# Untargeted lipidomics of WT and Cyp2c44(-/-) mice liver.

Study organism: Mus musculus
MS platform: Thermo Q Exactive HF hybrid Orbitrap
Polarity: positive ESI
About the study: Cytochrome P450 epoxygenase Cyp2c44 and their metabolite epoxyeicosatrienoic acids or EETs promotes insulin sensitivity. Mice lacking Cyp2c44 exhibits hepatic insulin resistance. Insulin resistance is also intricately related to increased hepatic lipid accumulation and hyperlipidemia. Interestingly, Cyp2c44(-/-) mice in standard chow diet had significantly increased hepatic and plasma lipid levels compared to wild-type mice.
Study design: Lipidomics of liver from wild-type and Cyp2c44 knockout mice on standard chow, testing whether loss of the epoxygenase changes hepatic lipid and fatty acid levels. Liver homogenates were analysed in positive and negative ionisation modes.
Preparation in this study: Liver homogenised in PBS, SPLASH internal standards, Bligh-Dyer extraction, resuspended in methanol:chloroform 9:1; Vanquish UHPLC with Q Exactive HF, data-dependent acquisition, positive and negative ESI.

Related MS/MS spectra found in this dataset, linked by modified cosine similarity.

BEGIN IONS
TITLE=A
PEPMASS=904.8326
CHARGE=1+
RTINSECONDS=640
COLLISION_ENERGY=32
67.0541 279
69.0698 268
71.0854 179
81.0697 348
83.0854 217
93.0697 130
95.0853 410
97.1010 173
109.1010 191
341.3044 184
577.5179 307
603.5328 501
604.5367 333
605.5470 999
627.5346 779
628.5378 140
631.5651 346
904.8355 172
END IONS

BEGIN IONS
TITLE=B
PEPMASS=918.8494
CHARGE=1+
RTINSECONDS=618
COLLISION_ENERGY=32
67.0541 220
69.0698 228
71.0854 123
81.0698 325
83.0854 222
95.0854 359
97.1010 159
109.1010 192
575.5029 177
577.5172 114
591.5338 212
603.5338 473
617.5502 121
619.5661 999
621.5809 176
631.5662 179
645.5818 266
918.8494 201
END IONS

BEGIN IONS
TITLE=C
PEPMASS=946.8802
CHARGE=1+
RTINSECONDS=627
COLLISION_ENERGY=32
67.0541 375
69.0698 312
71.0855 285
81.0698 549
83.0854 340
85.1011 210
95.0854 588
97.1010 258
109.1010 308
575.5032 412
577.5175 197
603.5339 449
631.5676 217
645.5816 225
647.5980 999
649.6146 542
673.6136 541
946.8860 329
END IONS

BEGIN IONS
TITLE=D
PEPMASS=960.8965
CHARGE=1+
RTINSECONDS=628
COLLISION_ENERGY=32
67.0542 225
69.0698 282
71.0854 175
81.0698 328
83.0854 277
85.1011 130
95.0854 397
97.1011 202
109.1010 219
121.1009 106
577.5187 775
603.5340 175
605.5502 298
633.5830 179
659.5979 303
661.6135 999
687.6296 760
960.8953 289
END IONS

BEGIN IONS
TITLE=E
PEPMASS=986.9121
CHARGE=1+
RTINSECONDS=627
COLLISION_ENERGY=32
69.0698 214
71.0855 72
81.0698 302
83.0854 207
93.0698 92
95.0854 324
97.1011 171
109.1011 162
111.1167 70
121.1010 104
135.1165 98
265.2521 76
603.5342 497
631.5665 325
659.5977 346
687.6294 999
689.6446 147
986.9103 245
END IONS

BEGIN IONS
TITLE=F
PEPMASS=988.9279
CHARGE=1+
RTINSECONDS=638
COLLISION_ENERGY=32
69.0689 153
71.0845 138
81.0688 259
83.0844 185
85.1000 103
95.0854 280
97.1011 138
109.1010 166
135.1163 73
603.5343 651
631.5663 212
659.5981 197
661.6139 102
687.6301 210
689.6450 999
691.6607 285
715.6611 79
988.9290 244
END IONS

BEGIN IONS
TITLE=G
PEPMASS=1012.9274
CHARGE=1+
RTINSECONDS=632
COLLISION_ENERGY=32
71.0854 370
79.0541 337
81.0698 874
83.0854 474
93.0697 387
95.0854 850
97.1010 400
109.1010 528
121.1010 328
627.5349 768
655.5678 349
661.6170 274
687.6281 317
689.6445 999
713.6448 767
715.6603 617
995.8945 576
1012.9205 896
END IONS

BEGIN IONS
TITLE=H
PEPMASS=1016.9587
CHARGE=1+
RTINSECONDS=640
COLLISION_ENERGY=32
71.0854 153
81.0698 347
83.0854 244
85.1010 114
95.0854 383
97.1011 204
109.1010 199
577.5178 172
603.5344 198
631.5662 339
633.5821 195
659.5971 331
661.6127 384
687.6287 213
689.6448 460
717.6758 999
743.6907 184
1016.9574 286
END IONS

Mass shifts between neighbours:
E to F: +2.0158, +H2
B to E: +68.0627, +C5H8
D to E: +26.0157, +C2H2
E to H: +30.0466, +C2H6
A to E: +82.0795, +C6H10
F to G: +23.9995, +C2
B to C: +28.0308, +C2H4

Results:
E: [M+NH4]+ of TG 60:3, C63H116O6 (rule-based lipid annotation).
F: triacylglycerol; TG 60:2; C63H118O6; [M+NH4]+.
B: Lipid: TG 55:2 (C58H108O6, [M+NH4]+).
D: triacylglycerol; TG 58:2; C61H114O6; [M+NH4]+.
H: Level 3: TG 62:2 | C65H122O6 | [M+NH4]+.
A: Peaks explained: 631.5651 C41H75O4+, 605.5470 C39H73O4+, 603.5328 C39H71O4+, 577.5179 C37H69O4+, 95.0853 C7H11+, 81.0697 C6H9+. [M+NH4]+ of TG 54:2, C57H106O6 (rule-based lipid annotation).
G: The ion is C65H122NO6+.
C: Lipid: TG 57:2 (C60H112O6, [M+NH4]+). Sum composition; the individual chains are not resolved.
